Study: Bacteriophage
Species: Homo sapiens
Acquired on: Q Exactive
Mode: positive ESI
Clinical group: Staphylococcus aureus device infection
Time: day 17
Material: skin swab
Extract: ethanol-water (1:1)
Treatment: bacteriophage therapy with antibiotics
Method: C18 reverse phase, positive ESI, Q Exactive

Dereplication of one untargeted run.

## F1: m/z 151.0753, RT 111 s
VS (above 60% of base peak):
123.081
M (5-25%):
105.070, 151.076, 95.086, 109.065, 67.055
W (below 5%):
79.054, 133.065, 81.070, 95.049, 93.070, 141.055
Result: The ion is C9H11O2+.
Annotated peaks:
- m/z 67.055 C5H7+ loss of C4H4O2
- m/z 79.054 C6H7+ loss of C3H4O2
- m/z 81.070 C6H9+ loss of C3H2O2
- m/z 95.086 C7H11+ loss of C2O2
- m/z 105.070 C8H9+ loss of CH2O2
- m/z 109.065 C7H9O+ loss of C2H2O
- m/z 123.081 C8H11O+ loss of CO
- m/z 133.065 C9H9O+ loss of H2O
- m/z 151.076 C9H11O2+ (precursor)

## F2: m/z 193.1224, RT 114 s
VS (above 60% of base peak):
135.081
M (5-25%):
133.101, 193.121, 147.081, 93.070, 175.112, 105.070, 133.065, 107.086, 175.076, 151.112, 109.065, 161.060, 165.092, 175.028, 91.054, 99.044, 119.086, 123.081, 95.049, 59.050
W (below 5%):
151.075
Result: The ion is C12H17O2+.
Annotated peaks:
- m/z 59.050 C3H7O+ loss of C9H10O
- m/z 91.054 C7H7+ loss of C5H10O2
- m/z 93.070 C7H9+ loss of C5H8O2
- m/z 95.049 C6H7O+ loss of C6H10O
- m/z 99.044 C5H7O2+ loss of C7H10
- m/z 105.070 C8H9+ loss of C4H8O2
- m/z 107.086 C8H11+ loss of C4H6O2
- m/z 109.065 C7H9O+ loss of C5H8O
- m/z 119.086 C9H11+ loss of C3H6O2
- m/z 123.081 C8H11O+ loss of C4H6O
- m/z 133.065 C9H9O+ loss of C3H8O
- m/z 133.101 C10H13+ loss of C2H4O2
- m/z 135.081 C9H11O+ loss of C3H6O
- m/z 147.081 C10H11O+ loss of C2H6O
- m/z 151.075 C9H11O2+ loss of C3H6
- m/z 151.112 C10H15O+ loss of C2H2O
- m/z 165.092 C10H13O2+ loss of C2H4
- m/z 175.112 C12H15O+ loss of H2O
- m/z 193.121 C12H17O2+ (precursor)

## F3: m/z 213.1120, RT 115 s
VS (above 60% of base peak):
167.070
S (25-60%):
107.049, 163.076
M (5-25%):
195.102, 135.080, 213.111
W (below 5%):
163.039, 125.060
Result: The ion is C11H17O4+. Class: Phenols.
Annotated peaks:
- m/z 107.049 C7H7O+ loss of C4H10O3
- m/z 135.080 C9H11O+ loss of C2H6O3
- m/z 163.076 C10H11O2+ loss of CH6O2
- m/z 167.070 C9H11O3+ loss of C2H6O
- m/z 195.102 C11H15O3+ loss of H2O
- m/z 213.111 C11H17O4+ (precursor)

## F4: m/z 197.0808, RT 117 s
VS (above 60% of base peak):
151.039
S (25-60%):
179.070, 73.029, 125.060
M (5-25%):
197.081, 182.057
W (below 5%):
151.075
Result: The ion is C10H13O4+. Class: Organooxygen compounds.
Annotated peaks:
- m/z 73.029 C3H5O2+ loss of C7H8O2
- m/z 125.060 C7H9O2+ loss of C3H4O2
- m/z 151.039 C8H7O3+ loss of C2H6O
- m/z 151.075 C9H11O2+ loss of CH2O2
- m/z 179.070 C10H11O3+ loss of H2O
- m/z 182.057 C9H10O4+•
- m/z 197.081 C10H13O4+ (precursor)

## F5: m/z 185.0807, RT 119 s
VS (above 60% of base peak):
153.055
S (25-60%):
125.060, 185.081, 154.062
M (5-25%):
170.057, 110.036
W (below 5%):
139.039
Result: [M+H]+ of 3,4,5-Trimethoxyphenol (C9H12O4); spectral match. COc1cc(O)cc(OC)c1OC.
Annotated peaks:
- m/z 125.060 C7H9O2+ loss of C2H4O2
- m/z 139.039 C7H7O3+ loss of C2H6O
- m/z 153.055 C8H9O3+ loss of CH4O
- m/z 154.062 C8H10O3+•
- m/z 185.081 C9H13O4+ (precursor)

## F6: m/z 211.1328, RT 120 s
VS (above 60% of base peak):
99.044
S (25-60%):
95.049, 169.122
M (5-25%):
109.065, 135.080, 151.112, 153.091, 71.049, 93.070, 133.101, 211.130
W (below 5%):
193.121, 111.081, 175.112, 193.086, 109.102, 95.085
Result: The ion is C12H19O3+.
Annotated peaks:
- m/z 71.049 C4H7O+ loss of C8H12O2
- m/z 93.070 C7H9+ loss of C5H10O3
- m/z 95.049 C6H7O+ loss of C6H12O2
- m/z 99.044 C5H7O2+ loss of C7H12O
- m/z 109.065 C7H9O+ loss of C5H10O2
- m/z 133.101 C10H13+ loss of C2H6O3
- m/z 135.080 C9H11O+ loss of C3H8O2
- m/z 151.112 C10H15O+ loss of C2H4O2
- m/z 153.091 C9H13O2+ loss of C3H6O
- m/z 169.122 C10H17O2+ loss of C2H2O

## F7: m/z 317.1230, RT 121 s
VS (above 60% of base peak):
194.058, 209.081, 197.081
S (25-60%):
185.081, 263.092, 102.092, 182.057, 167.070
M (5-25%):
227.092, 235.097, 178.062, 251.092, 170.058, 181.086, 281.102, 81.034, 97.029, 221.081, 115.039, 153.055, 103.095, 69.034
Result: Ion C14H21O8+, likely [M+H]+ of C14H20O8; structure open.
Annotated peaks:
- m/z 69.034 C4H5O+
- m/z 81.034 C5H5O+
- m/z 97.029 C5H5O2+
- m/z 115.039 C5H7O3+
- m/z 153.055 C8H9O3+ loss of C6H12O5
- m/z 167.070 C9H11O3+ loss of C5H10O5
- m/z 170.058 C8H10O4+•
- m/z 178.062 C10H10O3+•
- m/z 181.086 C10H13O3+ loss of C4H8O5
- m/z 182.057 C9H10O4+•
- m/z 185.081 C9H13O4+ loss of C5H8O4
- m/z 194.058 C10H10O4+•
- m/z 197.081 C10H13O4+ loss of C4H8O4
- m/z 209.081 C11H13O4+ loss of C3H8O4
- m/z 221.081 C12H13O4+ loss of C2H8O4
- m/z 227.092 C11H15O5+ loss of C3H6O3
- m/z 235.097 C13H15O4+ loss of CH6O4
- m/z 251.092 C13H15O5+ loss of CH6O3
- m/z 263.092 C14H15O5+ loss of 3 H2O
- m/z 281.102 C14H17O6+ loss of 2 H2O

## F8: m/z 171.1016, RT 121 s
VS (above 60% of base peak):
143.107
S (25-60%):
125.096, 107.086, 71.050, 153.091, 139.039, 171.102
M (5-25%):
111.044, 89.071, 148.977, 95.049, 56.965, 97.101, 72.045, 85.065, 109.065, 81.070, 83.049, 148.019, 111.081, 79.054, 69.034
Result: The ion is C9H15O3+.
Annotated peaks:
- m/z 69.034 C4H5O+ loss of C5H10O2
- m/z 71.050 C4H7O+ loss of C5H8O2
- m/z 79.054 C6H7+ loss of C3H8O3
- m/z 81.070 C6H9+ loss of C3H6O3
- m/z 83.049 C5H7O+ loss of C4H8O2
- m/z 85.065 C5H9O+ loss of C4H6O2
- m/z 95.049 C6H7O+ loss of C3H8O2
- m/z 97.101 C7H13+ loss of C2H2O3
- m/z 107.086 C8H11+ loss of CH2O2 + H2O
- m/z 109.065 C7H9O+ loss of C2H6O2
- m/z 111.044 C6H7O2+ loss of C3H8O
- m/z 111.081 C7H11O+ loss of C2H4O2
- m/z 125.096 C8H13O+ loss of CH2O2
- m/z 143.107 C8H15O2+ loss of CO
- m/z 153.091 C9H13O2+ loss of H2O
- m/z 171.102 C9H15O3+ (precursor)

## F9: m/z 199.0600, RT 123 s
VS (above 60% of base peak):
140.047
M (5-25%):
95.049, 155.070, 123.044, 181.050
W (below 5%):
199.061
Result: Syringic acid, C9H10O5, [M+H]+, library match (level 2). SMILES COc1cc(C(=O)O)cc(OC)c1O. Compound class: Benzenoids > Benzene and substituted derivatives.
Annotated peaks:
- m/z 95.049 C6H7O+ loss of C3H4O4
- m/z 123.044 C7H7O2+ loss of C2H4O3
- m/z 140.047 C7H8O3+•
- m/z 155.070 C8H11O3+ loss of CO2
- m/z 181.050 C9H9O4+ loss of H2O
- m/z 199.061 C9H11O5+ (precursor)

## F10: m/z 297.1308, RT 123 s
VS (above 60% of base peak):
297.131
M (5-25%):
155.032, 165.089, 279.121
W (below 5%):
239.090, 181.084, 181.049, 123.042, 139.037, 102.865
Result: Ion C13H22NaO6+, likely [M+Na]+ of C13H22O6; structure open.
Annotated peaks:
- m/z 123.042 C5H8NaO2+ loss of C8H14O4
- m/z 139.037 C5H8NaO3+ loss of C8H14O3
- m/z 155.032 C5H8NaO4+ loss of C8H14O2
- m/z 165.089 C8H14NaO2+ loss of C5H8O4
- m/z 181.084 C8H14NaO3+ loss of C5H8O3
- m/z 279.121 C13H20NaO5+ loss of H2O
- m/z 297.131 C13H22NaO6+ (precursor)

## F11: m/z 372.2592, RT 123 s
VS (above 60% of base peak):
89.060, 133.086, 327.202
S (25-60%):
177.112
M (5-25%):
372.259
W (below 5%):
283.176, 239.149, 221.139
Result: Ion C16H38NO8+, likely [M+NH4]+ of C16H34O8; structure open. Class: Organooxygen compounds.
Annotated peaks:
- m/z 89.060 C4H9O2+
- m/z 133.086 C6H13O3+
- m/z 177.112 C8H17O4+ loss of C8H21NO4
- m/z 239.149 C10H23O6+ loss of C6H15NO2
- m/z 283.176 C12H27O7+ loss of C4H11NO
- m/z 327.202 C14H31O8+ loss of C2H7N
- m/z 372.259 C16H38NO8+ (precursor)
Chance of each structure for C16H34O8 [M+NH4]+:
- CCOCCOCCOCCOCCOCCOCCOCCO, p=0.20
- not listed, p=0.80

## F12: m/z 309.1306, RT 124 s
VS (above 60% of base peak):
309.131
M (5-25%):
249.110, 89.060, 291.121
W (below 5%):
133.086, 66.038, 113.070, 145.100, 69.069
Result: Ion C14H22NaO6+, likely [M+Na]+ of C14H22O6; structure open.
Annotated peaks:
- m/z 69.069 C5H9+
- m/z 89.060 C4H9O2+
- m/z 133.086 C6H13O3+ loss of C8H9NaO3
- m/z 249.110 C12H18NaO4+ loss of C2H4O2
- m/z 291.121 C14H20NaO5+ loss of H2O
- m/z 309.131 C14H22NaO6+ (precursor)
Chance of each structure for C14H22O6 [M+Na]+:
- CCCCC(OC(C)=O)C(O)C(O)C1CC=CC(=O)O1, p=0.16
- not listed, p=0.84

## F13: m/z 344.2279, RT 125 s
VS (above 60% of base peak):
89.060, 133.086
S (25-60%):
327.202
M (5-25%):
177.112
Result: C14H30O8, seen as [M+NH4]+; assigned to heptaethylene glycol, OCCOCCOCCOCCOCCOCCOCCO. Class: Organooxygen compounds.
Annotated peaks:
- m/z 89.060 C4H9O2+ (piece *CCOCCO)
- m/z 133.086 C6H13O3+ (piece *CCOCCOCCO)
- m/z 177.112 C8H17O4+ (piece *CCOCCOCCOCCO)
- m/z 327.202 C14H31O8+ loss of NH3
Chance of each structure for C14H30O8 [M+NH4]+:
- heptaethylene glycol, OCCOCCOCCOCCOCCOCCOCCO, p=0.96
- not listed, p=0.04

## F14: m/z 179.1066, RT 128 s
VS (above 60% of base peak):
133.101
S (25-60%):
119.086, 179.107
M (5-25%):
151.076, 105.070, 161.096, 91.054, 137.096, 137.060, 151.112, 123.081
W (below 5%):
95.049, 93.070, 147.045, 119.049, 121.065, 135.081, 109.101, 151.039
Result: The ion is C11H15O2+.
Annotated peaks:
- m/z 91.054 C7H7+ loss of C4H8O2
- m/z 93.070 C7H9+ loss of C4H6O2
- m/z 95.049 C6H7O+ loss of C5H8O
- m/z 105.070 C8H9+ loss of C3H6O2
- m/z 119.086 C9H11+ loss of C2H4O2
- m/z 123.081 C8H11O+ loss of C3H4O
- m/z 133.101 C10H13+ loss of CH2O2
- m/z 137.060 C8H9O2+ loss of C3H6
- m/z 137.096 C9H13O+ loss of C2H2O
- m/z 151.076 C9H11O2+ loss of C2H4
- m/z 151.112 C10H15O+ loss of CO
- m/z 161.096 C11H13O+ loss of H2O
- m/z 179.107 C11H15O2+ (precursor)

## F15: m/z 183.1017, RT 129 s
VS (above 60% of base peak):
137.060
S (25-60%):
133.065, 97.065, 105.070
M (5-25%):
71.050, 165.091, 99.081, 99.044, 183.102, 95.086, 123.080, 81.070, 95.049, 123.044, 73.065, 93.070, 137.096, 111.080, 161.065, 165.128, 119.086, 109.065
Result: The ion is C10H15O3+.
Annotated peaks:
- m/z 71.050 C4H7O+ loss of C6H8O2
- m/z 73.065 C4H9O+ loss of C6H6O2
- m/z 81.070 C6H9+ loss of C4H6O3
- m/z 93.070 C7H9+ loss of C3H6O3
- m/z 95.049 C6H7O+ loss of C4H8O2
- m/z 95.086 C7H11+ loss of C3H4O3
- m/z 97.065 C6H9O+ loss of C4H6O2
- m/z 99.044 C5H7O2+ loss of C5H8O
- m/z 99.081 C6H11O+ loss of C4H4O2
- m/z 105.070 C8H9+ loss of C2H6O3
- m/z 109.065 C7H9O+ loss of C3H6O2
- m/z 111.080 C7H11O+ loss of C3H4O2
- m/z 119.086 C9H11+ loss of CH2O2 + H2O
- m/z 123.044 C7H7O2+ loss of C3H8O
- m/z 123.080 C8H11O+ loss of C2H4O2
- m/z 133.065 C9H9O+ loss of CH6O2
- m/z 137.060 C8H9O2+ loss of C2H6O
- m/z 137.096 C9H13O+ loss of CH2O2
- m/z 165.091 C10H13O2+ loss of H2O
- m/z 183.102 C10H15O3+ (precursor)

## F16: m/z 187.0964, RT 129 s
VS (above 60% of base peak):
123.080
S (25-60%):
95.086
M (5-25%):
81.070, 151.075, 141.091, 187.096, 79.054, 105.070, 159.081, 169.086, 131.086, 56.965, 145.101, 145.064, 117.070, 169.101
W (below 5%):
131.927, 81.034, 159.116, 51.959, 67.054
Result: Ion C9H15O4+, likely [M+H]+ of C9H14O4; structure open.
Annotated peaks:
- m/z 79.054 C6H7+ loss of C3H8O4
- m/z 81.034 C5H5O+ loss of C4H10O3
- m/z 81.070 C6H9+ loss of C3H6O4
- m/z 95.086 C7H11+ loss of C2H4O4
- m/z 105.070 C8H9+ loss of CH6O4
- m/z 123.080 C8H11O+ loss of CH2O2 + H2O
- m/z 141.091 C8H13O2+ loss of CH2O2
- m/z 151.075 C9H11O2+ loss of 2 H2O
- m/z 169.086 C9H13O3+ loss of H2O
- m/z 187.096 C9H15O4+ (precursor)

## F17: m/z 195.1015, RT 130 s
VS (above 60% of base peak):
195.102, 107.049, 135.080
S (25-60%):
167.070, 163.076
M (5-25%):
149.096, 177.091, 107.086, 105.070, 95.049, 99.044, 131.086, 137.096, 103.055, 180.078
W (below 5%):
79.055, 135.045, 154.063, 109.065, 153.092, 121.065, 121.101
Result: The ion is C11H15O3+.
Annotated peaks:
- m/z 79.055 C6H7+ loss of C5H8O3
- m/z 95.049 C6H7O+ loss of C5H8O2
- m/z 99.044 C5H7O2+ loss of C6H8O
- m/z 103.055 C8H7+ loss of C3H8O3
- m/z 105.070 C8H9+ loss of C3H6O3
- m/z 107.049 C7H7O+ loss of C4H8O2
- m/z 107.086 C8H11+ loss of C3H4O3
- m/z 109.065 C7H9O+ loss of C4H6O2
- m/z 121.065 C8H9O+ loss of C3H6O2
- m/z 121.101 C9H13+ loss of C2H2O3
- m/z 131.086 C10H11+ loss of CH2O2 + H2O
- m/z 135.045 C8H7O2+ loss of C3H8O
- m/z 135.080 C9H11O+ loss of C2H4O2
- m/z 137.096 C9H13O+ loss of C2H2O2
- m/z 149.096 C10H13O+ loss of CH2O2
- m/z 153.092 C9H13O2+ loss of C2H2O
- m/z 163.076 C10H11O2+ loss of CH4O
- m/z 167.070 C9H11O3+ loss of C2H4
- m/z 177.091 C11H13O2+ loss of H2O
- m/z 195.102 C11H15O3+ (precursor)

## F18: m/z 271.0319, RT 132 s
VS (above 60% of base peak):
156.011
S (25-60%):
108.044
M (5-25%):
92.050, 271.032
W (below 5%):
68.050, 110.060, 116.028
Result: C9H10N4O2S2, seen as [M+H]+. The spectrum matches sulfamethizole, c1(C)nnc(NS(=O)(=O)c2ccc(N)cc2)s1 (MSI level 2).
Annotated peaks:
- m/z 92.050 C6H6N+ (piece *c1ccc(N)cc1)
- m/z 108.044 C6H6NO+ loss of C3H5N3OS2
- m/z 110.060 C6H8NO+ loss of C3H3N3OS2
- m/z 116.028 C3H6N3S+ loss of C6H5NO2S
- m/z 156.011 C6H6NO2S+ (piece *S(=O)(=O)c1ccc(N)cc1)
- m/z 271.032 C9H11N4O2S2+ (precursor)

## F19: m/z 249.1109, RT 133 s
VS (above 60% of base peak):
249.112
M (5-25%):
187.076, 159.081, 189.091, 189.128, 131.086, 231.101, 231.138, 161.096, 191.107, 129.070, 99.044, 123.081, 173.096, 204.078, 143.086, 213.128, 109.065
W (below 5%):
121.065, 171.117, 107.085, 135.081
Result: The ion is C14H17O4+.
Annotated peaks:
- m/z 99.044 C5H7O2+ loss of C9H10O2
- m/z 107.085 C8H11+ loss of C6H6O4
- m/z 109.065 C7H9O+ loss of C7H8O3
- m/z 121.065 C8H9O+ loss of C6H8O3
- m/z 123.081 C8H11O+ loss of C6H6O3
- m/z 129.070 C10H9+ loss of C4H8O4
- m/z 131.086 C10H11+ loss of C4H6O4
- m/z 135.081 C9H11O+ loss of C5H6O3
- m/z 143.086 C11H11+ loss of C3H6O4
- m/z 159.081 C11H11O+ loss of C3H6O3
- m/z 161.096 C11H13O+ loss of C3H4O3
- m/z 171.117 C13H15+ loss of CH2O4
- m/z 173.096 C12H13O+ loss of C2H4O3
- m/z 187.076 C12H11O2+ loss of C2H6O2
- m/z 189.091 C12H13O2+ loss of C2H4O2
- m/z 191.107 C12H15O2+ loss of C2H2O2
- m/z 204.078 C12H12O3+•
- m/z 231.101 C14H15O3+ loss of H2O
- m/z 249.112 C14H17O4+ (precursor)

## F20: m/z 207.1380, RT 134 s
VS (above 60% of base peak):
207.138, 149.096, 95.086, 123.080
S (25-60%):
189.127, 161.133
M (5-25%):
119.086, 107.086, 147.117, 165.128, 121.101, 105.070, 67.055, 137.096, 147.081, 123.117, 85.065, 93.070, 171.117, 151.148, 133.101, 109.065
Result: The ion is C13H19O2+.
Annotated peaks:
- m/z 67.055 C5H7+ loss of C8H12O2
- m/z 85.065 C5H9O+ loss of C8H10O
- m/z 93.070 C7H9+ loss of C6H10O2
- m/z 95.086 C7H11+ loss of C6H8O2
- m/z 105.070 C8H9+ loss of C5H10O2
- m/z 107.086 C8H11+ loss of C5H8O2
- m/z 109.065 C7H9O+ loss of C6H10O
- m/z 119.086 C9H11+ loss of C4H8O2
- m/z 121.101 C9H13+ loss of C4H6O2
- m/z 123.080 C8H11O+ loss of C5H8O
- m/z 123.117 C9H15+ loss of C4H4O2
- m/z 133.101 C10H13+ loss of C3H6O2
- m/z 137.096 C9H13O+ loss of C4H6O
- m/z 147.081 C10H11O+ loss of C3H8O
- m/z 147.117 C11H15+ loss of C2H4O2
- m/z 149.096 C10H13O+ loss of C3H6O
- m/z 151.148 C11H19+ loss of C2O2
- m/z 161.133 C12H17+ loss of CH2O2
- m/z 165.128 C11H17O+ loss of C2H2O
- m/z 171.117 C13H15+ loss of 2 H2O
- m/z 189.127 C13H17O+ loss of H2O
- m/z 207.138 C13H19O2+ (precursor)

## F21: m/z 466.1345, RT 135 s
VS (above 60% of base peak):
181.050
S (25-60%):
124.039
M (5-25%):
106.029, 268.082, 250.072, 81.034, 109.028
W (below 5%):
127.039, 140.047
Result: The ion is C21H24NO11+. Class: Tannins.
Annotated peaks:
- m/z 81.034 C5H5O+
- m/z 106.029 C6H4NO+
- m/z 109.028 C6H5O2+
- m/z 124.039 C6H6NO2+
- m/z 127.039 C6H7O3+
- m/z 181.050 C9H9O4+
- m/z 250.072 C12H12NO5+
- m/z 268.082 C12H14NO6+ loss of C9H10O5

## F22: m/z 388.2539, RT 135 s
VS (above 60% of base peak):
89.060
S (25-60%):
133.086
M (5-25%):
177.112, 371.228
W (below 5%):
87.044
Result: C16H34O9, seen as [M+NH4]+; assigned to Octaethylene glycol, OCCOCCOCCOCCOCCOCCOCCOCCO. Class: Organooxygen compounds.
Annotated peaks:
- m/z 87.044 C4H7O2+
- m/z 89.060 C4H9O2+ (piece *CCOCCO)
- m/z 133.086 C6H13O3+ (piece *CCOCCOCCO)
- m/z 177.112 C8H17O4+ (piece *CCOCCOCCOCCO)
- m/z 371.228 C16H35O9+ loss of NH3
Chance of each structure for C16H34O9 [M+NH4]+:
- Octaethylene glycol, OCCOCCOCCOCCOCCOCCOCCOCCO, p=0.91
- not listed, p=0.09

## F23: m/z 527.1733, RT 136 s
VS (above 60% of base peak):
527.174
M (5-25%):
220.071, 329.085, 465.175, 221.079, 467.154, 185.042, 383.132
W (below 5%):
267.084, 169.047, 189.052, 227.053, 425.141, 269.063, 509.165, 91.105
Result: Ion C22H32NaO13+, likely [M+Na]+ of C22H32O13; structure open. Class: Saccharolipids.
Annotated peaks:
- m/z 169.047 C6H10NaO4+
- m/z 185.042 C6H10NaO5+
- m/z 189.052 C9H10NaO3+
- m/z 220.071 C10H13NaO4+•
- m/z 221.079 C10H14NaO4+
- m/z 227.053 C8H12NaO6+
- m/z 267.084 C11H16NaO6+
- m/z 269.063 C10H14NaO7+
- m/z 329.085 C12H18NaO9+ loss of C10H14O4
- m/z 383.132 C16H24NaO9+ loss of C6H8O4
- m/z 425.141 C18H26NaO10+ loss of C4H6O3
- m/z 467.154 C22H27O11+ loss of H5NaO2
- m/z 527.174 C22H32NaO13+ (precursor)
Chance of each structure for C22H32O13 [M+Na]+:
- COc1cc(CCO)cc(OC)c1OC1OC(COC(=O)CC(C)(O)CC(=O)O)C(O)C(O)C1O (in silico), p=0.10
- COc1cc(CC(O)CO)ccc1OC1OC(COC(=O)CC(C)(O)CC(=O)O)C(O)C(O)C1O (in silico), p=0.04
- not listed, p=0.86

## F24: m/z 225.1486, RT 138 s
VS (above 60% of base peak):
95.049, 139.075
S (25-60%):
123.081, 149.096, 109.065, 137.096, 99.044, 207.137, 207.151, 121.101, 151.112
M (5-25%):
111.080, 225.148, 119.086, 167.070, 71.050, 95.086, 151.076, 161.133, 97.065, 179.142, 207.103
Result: Ion C13H21O3+, likely [M+H]+ of C13H20O3; structure open.
Annotated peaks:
- m/z 71.050 C4H7O+ loss of C9H14O2
- m/z 95.049 C6H7O+ loss of C7H14O2
- m/z 95.086 C7H11+ loss of C6H10O3
- m/z 97.065 C6H9O+ loss of C7H12O2
- m/z 99.044 C5H7O2+ loss of C8H14O
- m/z 109.065 C7H9O+ loss of C6H12O2
- m/z 111.080 C7H11O+ loss of C6H10O2
- m/z 119.086 C9H11+ loss of C4H10O3
- m/z 121.101 C9H13+ loss of C4H8O3
- m/z 123.081 C8H11O+ loss of C5H10O2
- m/z 137.096 C9H13O+ loss of C4H8O2
- m/z 139.075 C8H11O2+ loss of C5H10O
- m/z 149.096 C10H13O+ loss of C3H8O2
- m/z 151.076 C9H11O2+ loss of C4H10O
- m/z 151.112 C10H15O+ loss of C3H6O2
- m/z 161.133 C12H17+ loss of CH2O2 + H2O
- m/z 167.070 C9H11O3+ loss of C4H10
- m/z 179.142 C12H19O+ loss of CH2O2
- m/z 207.137 C13H19O2+ loss of H2O
- m/z 225.148 C13H21O3+ (precursor)

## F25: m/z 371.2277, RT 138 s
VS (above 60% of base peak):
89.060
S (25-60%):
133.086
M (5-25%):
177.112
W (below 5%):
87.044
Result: The ion is C16H35O9+. Class: Organooxygen compounds.
Annotated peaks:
- m/z 87.044 C4H7O2+
- m/z 89.060 C4H9O2+
- m/z 133.086 C6H13O3+
- m/z 177.112 C8H17O4+ loss of C8H18O5
